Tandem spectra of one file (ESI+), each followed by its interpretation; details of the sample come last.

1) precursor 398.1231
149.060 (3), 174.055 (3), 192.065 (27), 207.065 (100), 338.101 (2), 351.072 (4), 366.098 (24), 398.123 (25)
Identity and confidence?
Ion formula probably C21H20NO7+. CE 27.5.
Peak assignments: 192.065 = C10H10NO3+; 207.065 = C11H11O4+; 366.098 = C20H16NO6+ (CH4O lost); 398.123 = C21H20NO7+ (precursor)

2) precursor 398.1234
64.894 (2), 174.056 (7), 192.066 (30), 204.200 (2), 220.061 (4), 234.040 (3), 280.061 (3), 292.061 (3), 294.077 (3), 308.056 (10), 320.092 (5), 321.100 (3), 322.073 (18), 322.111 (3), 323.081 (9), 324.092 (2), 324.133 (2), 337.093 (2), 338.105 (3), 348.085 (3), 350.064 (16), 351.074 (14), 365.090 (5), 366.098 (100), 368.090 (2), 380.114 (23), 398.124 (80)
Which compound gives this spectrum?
Likely formula C21H19NO7 ([M+H]+, ion C21H20NO7+). CE 27.5.
Candidates for C21H19NO7 [M+H]+, with the chance of each: COc1ccc2c(c1OC)C(=O)N1CCc3cc4c(cc3C(=O)C21OC)OCO4: 0.06; COc1ccc2c(c1OC)C(=O)N1CCc3cc4c(cc3C1(OC)C2=O)OCO4: 0.05; none of these: 0.89
Peak assignments: 174.056 = C10H8NO2+; 192.066 = C10H10NO3+; 220.061 = C11H10NO4+; 308.056 = C17H10NO5+ (C4H10O2 lost); 320.092 = C19H14NO4+ (C2H6O3 lost); 322.073 = C18H12NO5+ (C3H8O2 lost); 351.074 = C19H13NO6+•; 366.098 = C20H16NO6+ (CH4O lost); 380.114 = C21H18NO6+ (H2O lost); 398.124 = C21H20NO7+ (precursor)

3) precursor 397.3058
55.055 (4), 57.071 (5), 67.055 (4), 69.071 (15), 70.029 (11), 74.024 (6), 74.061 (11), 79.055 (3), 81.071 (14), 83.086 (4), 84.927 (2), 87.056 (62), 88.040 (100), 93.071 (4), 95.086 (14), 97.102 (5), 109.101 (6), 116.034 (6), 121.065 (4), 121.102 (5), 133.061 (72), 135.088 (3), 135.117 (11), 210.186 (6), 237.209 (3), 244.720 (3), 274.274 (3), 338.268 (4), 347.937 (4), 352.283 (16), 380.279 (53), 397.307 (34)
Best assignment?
Level 3: C22H40N2O4 | [M+H]+ | FA 18:1 amide of asparagine or isomer. Compound class: N-acyl amide. CE 27.5.
Peak assignments: 55.055 = C4H7+; 57.071 = C4H9+; 69.071 = C5H9+; 70.029 = C3H4NO+; 74.024 = C2H4NO2+; 79.055 = C6H7+; 81.071 = C6H9+; 83.086 = C6H11+; 87.056 = C3H7N2O+; 88.040 = C3H6NO2+; 93.071 = C7H9+; 95.086 = C7H11+; 97.102 = C7H13+; 109.101 = C8H13+; 116.034 = C4H6NO3+; 121.102 = C9H13+; 133.061 = C4H9N2O3+; 135.117 = C10H15+; 397.307 = C22H41N2O4+ (precursor)

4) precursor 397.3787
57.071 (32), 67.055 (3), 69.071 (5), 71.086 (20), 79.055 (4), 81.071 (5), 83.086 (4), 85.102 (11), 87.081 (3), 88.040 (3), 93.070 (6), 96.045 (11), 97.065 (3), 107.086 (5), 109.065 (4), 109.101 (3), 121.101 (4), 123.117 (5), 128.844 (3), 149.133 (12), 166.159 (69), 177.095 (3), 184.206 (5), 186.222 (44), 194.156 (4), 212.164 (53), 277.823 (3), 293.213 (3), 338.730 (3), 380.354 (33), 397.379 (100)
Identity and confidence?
Likely formula C24H48N2O2 ([M+H]+, ion C24H49N2O2+). Class: Fatty Acyls. CE 27.5.
Candidates for C24H48N2O2 [M+H]+, with the chance of each: CCCCCCCCCCCCNC(=O)CCCCCCCCCCC(N)=O (in silico): 0.10; none of these: 0.90
Peak assignments: 57.071 = C4H9+; 67.055 = C5H7+; 69.071 = C5H9+; 71.086 = C5H11+; 79.055 = C6H7+; 81.071 = C6H9+; 83.086 = C6H11+; 85.102 = C6H13+; 87.081 = C5H11O+; 93.070 = C7H9+; 96.045 = C5H6NO+; 97.065 = C6H9O+; 107.086 = C8H11+; 109.065 = C7H9O+; 109.101 = C8H13+; 121.101 = C9H13+; 123.117 = C9H15+; 149.133 = C11H17+; 166.159 = C11H20N+; 184.206 = C12H26N+; 186.222 = C12H28N+; 212.164 = C12H22NO2+; 380.354 = C24H46NO2+ (NH3 lost); 397.379 = C24H49N2O2+ (precursor)

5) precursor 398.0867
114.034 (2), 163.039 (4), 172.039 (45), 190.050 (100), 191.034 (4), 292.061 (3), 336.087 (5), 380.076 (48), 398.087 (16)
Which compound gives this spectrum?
Formula only (level 4): ion C20H16NO8+; adduct uncertain. CE 27.5.
Peak assignments: 172.039 = C10H6NO2+; 190.050 = C10H8NO3+; 336.087 = C19H14NO5+ (CH2O3 lost); 380.076 = C20H14NO7+ (H2O lost); 398.087 = C20H16NO8+ (precursor)

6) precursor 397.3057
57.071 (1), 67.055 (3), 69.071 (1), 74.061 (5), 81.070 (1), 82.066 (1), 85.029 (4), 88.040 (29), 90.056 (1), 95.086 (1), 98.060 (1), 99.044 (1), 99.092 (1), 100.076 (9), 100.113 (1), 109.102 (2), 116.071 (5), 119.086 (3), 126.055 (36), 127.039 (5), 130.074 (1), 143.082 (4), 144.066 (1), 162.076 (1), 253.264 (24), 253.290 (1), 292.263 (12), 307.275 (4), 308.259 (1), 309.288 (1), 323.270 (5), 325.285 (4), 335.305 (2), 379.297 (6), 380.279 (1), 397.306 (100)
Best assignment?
Likely formula C22H40N2O4 ([M+H]+, ion C22H41N2O4+). CE 27.5.
Peak assignments: 67.055 = C5H7+; 69.071 = C5H9+; 74.061 = C3H8NO+; 85.029 = C4H5O2+; 88.040 = C3H6NO2+; 100.076 = C5H10NO+; 109.102 = C8H13+; 116.071 = C5H10NO2+; 119.086 = C9H11+; 126.055 = C6H8NO2+; 127.039 = C6H7O3+; 143.082 = C6H11N2O2+; 253.264 = C16H33N2+; 292.263 = C19H34NO+; 307.275 = C19H35N2O+ (C3H6O3 lost); 323.270 = C19H35N2O2+ (C3H6O2 lost); 325.285 = C19H37N2O2+ (C3H4O2 lost); 335.305 = C21H39N2O+ (CH2O3 lost); 379.297 = C22H39N2O3+ (H2O lost); 397.306 = C22H41N2O4+ (precursor)

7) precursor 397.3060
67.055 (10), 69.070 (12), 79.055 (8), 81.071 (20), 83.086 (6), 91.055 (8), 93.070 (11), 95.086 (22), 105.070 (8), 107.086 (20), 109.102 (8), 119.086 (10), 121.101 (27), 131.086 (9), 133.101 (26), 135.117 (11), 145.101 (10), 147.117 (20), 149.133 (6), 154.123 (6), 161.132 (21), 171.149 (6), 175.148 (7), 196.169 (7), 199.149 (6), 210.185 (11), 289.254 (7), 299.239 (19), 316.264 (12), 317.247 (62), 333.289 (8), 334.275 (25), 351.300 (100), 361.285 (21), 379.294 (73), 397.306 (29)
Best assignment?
Ion formula C22H41N2O4+; adduct and structure open. CE 27.5.
Peak assignments: 67.055 = C5H7+; 69.070 = C5H9+; 79.055 = C6H7+; 81.071 = C6H9+; 83.086 = C6H11+; 91.055 = C7H7+; 93.070 = C7H9+; 95.086 = C7H11+; 105.070 = C8H9+; 107.086 = C8H11+; 109.102 = C8H13+; 119.086 = C9H11+; 121.101 = C9H13+; 131.086 = C10H11+; 133.101 = C10H13+; 135.117 = C10H15+; 145.101 = C11H13+; 147.117 = C11H15+; 149.133 = C11H17+; 154.123 = C9H16NO+; 161.132 = C12H17+; 171.149 = C9H19N2O+; 175.148 = C13H19+; 199.149 = C15H19+; 210.185 = C13H24NO+; 289.254 = C20H33O+; 316.264 = C21H34NO+ (CH7NO3 lost); 317.247 = C21H33O2+ (CH8N2O2 lost); 333.289 = C21H37N2O+ (CH2O2 + H2O lost); 334.275 = C21H36NO2+ (CH5NO2 lost); 351.300 = C21H39N2O2+ (CH2O2 lost); 361.285 = C22H37N2O2+ (2 H2O lost); 397.306 = C22H41N2O4+ (precursor)

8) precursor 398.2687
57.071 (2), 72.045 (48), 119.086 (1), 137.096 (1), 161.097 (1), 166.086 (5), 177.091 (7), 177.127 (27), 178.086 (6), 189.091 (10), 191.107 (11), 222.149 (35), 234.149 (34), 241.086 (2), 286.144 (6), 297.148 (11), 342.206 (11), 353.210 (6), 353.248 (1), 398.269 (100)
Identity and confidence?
Likely formula C25H35NO3 ([M+H]+, ion C25H36NO3+). Class: Benzene and substituted derivatives. CE 27.5.
Peak assignments: 72.045 = C3H6NO+; 166.086 = C9H12NO2+; 177.091 = C11H13O2+; 177.127 = C12H17O+; 178.086 = C10H12NO2+; 189.091 = C12H13O2+; 191.107 = C12H15O2+; 222.149 = C13H20NO2+; 234.149 = C14H20NO2+; 286.144 = C17H20NO3+; 297.148 = C19H21O3+; 342.206 = C21H28NO3+ (C4H8 lost); 398.269 = C25H36NO3+ (precursor)

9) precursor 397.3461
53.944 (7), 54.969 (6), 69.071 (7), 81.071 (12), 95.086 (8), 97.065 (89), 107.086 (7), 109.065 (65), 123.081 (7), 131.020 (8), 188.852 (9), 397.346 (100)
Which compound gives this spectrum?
Likely formula C28H44O ([M+H]+, ion C28H45O+). Class: Steroids and steroid derivatives. CE 27.5.
Candidates for C28H44O [M+H]+, with the chance of each: Ergosta-4,24(28)-dien-3-one, C=C(CCC(C)C1CCC2C3CCC4=CC(=O)CCC4(C)C3CCC12C)C(C)C: 0.30; CCC(C=CCC1CCC2C3CCC4=CC(=O)CCC4(C)C3CCC12C)C(C)C: 0.04; none of these: 0.66
Peak assignments: 69.071 = C5H9+; 81.071 = C6H9+; 95.086 = C7H11+; 97.065 = C6H9O+; 107.086 = C8H11+; 109.065 = C7H9O+; 123.081 = C8H11O+; 397.346 = C28H45O+ (precursor)

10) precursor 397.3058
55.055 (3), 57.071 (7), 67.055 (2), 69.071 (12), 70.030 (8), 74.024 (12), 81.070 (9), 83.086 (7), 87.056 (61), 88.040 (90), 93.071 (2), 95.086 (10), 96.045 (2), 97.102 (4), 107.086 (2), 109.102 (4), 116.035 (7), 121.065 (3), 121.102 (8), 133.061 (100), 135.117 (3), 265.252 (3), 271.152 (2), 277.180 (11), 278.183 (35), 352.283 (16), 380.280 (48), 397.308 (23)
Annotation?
Level 3: C22H40N2O4 | [M+H]+ | FA 18:1 amide of asparagine or isomer. Belongs to N-acyl amide. CE 27.5.
Peak assignments: 55.055 = C4H7+; 57.071 = C4H9+; 67.055 = C5H7+; 69.071 = C5H9+; 70.030 = C3H4NO+; 74.024 = C2H4NO2+; 81.070 = C6H9+; 83.086 = C6H11+; 87.056 = C3H7N2O+; 88.040 = C3H6NO2+; 93.071 = C7H9+; 95.086 = C7H11+; 97.102 = C7H13+; 107.086 = C8H11+; 109.102 = C8H13+; 116.035 = C4H6NO3+; 121.102 = C9H13+; 133.061 = C4H9N2O3+; 135.117 = C10H15+; 397.308 = C22H41N2O4+ (precursor)

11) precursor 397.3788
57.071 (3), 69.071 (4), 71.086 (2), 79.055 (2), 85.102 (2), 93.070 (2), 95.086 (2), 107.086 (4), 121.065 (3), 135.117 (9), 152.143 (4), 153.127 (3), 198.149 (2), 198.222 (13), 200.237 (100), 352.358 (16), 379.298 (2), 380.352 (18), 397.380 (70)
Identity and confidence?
Likely formula C24H48N2O2 ([M+H]+, ion C24H49N2O2+). Class: Fatty Acyls. CE 27.5.
Peak assignments: 135.117 = C10H15+; 198.222 = C13H28N+; 200.237 = C13H30N+; 352.358 = C23H46NO+ (CH3NO lost); 380.352 = C24H46NO2+ (NH3 lost); 397.380 = C24H49N2O2+ (precursor)

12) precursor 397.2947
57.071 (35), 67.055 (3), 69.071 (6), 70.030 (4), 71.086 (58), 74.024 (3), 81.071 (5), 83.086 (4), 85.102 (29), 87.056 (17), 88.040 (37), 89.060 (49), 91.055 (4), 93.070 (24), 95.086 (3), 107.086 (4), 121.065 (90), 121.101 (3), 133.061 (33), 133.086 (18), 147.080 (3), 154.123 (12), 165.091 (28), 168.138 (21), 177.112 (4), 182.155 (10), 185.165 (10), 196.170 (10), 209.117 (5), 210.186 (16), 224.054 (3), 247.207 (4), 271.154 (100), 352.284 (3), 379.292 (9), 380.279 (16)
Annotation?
Likely formula C23H40O5 ([M+H]+, ion C23H41O5+). CE 27.5.
Candidates for C23H40O5 [M+H]+, with the chance of each: nonoxynol 4, CCCCCCCCCc1ccc(OCCOCCOCCOCCO)cc1: 0.29; CCCCCCC(C)(C)c1ccc(OCCOCCOCCOCCO)cc1: 0.12; none of these: 0.59
Peak assignments: 57.071 = C4H9+; 69.071 = C5H9+; 71.086 = C5H11+; 81.071 = C6H9+; 85.102 = C6H13+; 93.070 = C7H9+; 107.086 = C8H11+; 121.065 = C8H9O+; 165.091 = C10H13O2+; 209.117 = C12H17O3+; 271.154 = C14H23O5+

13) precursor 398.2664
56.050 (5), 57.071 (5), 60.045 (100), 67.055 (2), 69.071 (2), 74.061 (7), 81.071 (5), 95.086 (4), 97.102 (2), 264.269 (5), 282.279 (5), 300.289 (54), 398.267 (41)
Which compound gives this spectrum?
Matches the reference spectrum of SPBP 18:0;O3: C18H40NO6P, ion [M+H]+. Class: sphingoid base phosphate. CE 27.5.
Peak assignments: 60.045 = C2H6NO+; 74.061 = C3H8NO+; 300.289 = C18H38NO2+ (H3PO4 lost); 398.267 = C18H41NO6P+ (precursor)

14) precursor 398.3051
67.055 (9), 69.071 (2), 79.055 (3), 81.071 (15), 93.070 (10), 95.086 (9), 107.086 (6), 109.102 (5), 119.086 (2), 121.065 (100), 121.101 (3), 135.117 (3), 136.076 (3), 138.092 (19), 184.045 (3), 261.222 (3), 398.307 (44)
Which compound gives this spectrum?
Likely formula C26H39NO2 ([M+H]+, ion C26H40NO2+). Class: Phenols. CE 27.5.
Peak assignments: 67.055 = C5H7+; 81.071 = C6H9+; 93.070 = C7H9+; 95.086 = C7H11+; 107.086 = C8H11+; 109.102 = C8H13+; 121.065 = C8H9O+; 138.092 = C8H12NO+; 398.307 = C26H40NO2+ (precursor)

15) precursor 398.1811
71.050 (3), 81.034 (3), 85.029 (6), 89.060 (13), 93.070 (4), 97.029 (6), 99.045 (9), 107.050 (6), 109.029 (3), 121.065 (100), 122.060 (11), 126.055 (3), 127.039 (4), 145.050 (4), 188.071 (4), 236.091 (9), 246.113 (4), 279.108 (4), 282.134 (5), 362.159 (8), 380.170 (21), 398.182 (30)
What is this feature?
Ion formula C19H28NO8+; adduct and structure open. CE 27.5.
Peak assignments: 85.029 = C4H5O2+; 89.060 = C4H9O2+; 93.070 = C7H9+; 97.029 = C5H5O2+; 99.045 = C5H7O2+; 107.050 = C7H7O+; 121.065 = C8H9O+; 122.060 = C7H8NO+; 188.071 = C11H10NO2+; 236.091 = C12H14NO4+; 279.108 = C11H19O8+; 282.134 = C14H20NO5+; 362.159 = C19H24NO6+ (2 H2O lost); 380.170 = C19H26NO7+ (H2O lost); 398.182 = C19H28NO8+ (precursor)

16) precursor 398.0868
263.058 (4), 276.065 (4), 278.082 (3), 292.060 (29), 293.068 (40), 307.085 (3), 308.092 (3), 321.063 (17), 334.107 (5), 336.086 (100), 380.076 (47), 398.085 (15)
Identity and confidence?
Ion formula probably C20H16NO8+. CE 27.5.
Peak assignments: 292.060 = C17H10NO4+; 293.068 = C17H11NO4+•; 321.063 = C18H11NO5+•; 336.086 = C19H14NO5+ (CH2O3 lost); 380.076 = C20H14NO7+ (H2O lost); 398.085 = C20H16NO8+ (precursor)

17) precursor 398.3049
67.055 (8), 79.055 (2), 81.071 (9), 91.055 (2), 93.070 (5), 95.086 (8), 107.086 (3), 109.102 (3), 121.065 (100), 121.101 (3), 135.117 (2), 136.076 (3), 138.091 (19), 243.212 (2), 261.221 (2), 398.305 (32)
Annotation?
Likely formula C26H39NO2 ([M+H]+, ion C26H40NO2+). Class: Phenols. CE 27.5.
Peak assignments: 67.055 = C5H7+; 81.071 = C6H9+; 93.070 = C7H9+; 95.086 = C7H11+; 121.065 = C8H9O+; 138.091 = C8H12NO+; 398.305 = C26H40NO2+ (precursor)

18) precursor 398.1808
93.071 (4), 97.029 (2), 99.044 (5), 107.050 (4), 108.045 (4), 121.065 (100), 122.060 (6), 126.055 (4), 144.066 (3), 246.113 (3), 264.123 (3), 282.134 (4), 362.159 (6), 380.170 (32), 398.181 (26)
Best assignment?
Ion formula C19H28NO8+; adduct and structure open. CE 27.5.
Peak assignments: 99.044 = C5H7O2+; 108.045 = C6H6NO+; 121.065 = C8H9O+; 122.060 = C7H8NO+; 362.159 = C19H24NO6+ (2 H2O lost); 380.170 = C19H26NO7+ (H2O lost); 398.181 = C19H28NO8+ (precursor)

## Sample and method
Study organism: Coptis chinensis
MS platform: Q Exactive
Dataset: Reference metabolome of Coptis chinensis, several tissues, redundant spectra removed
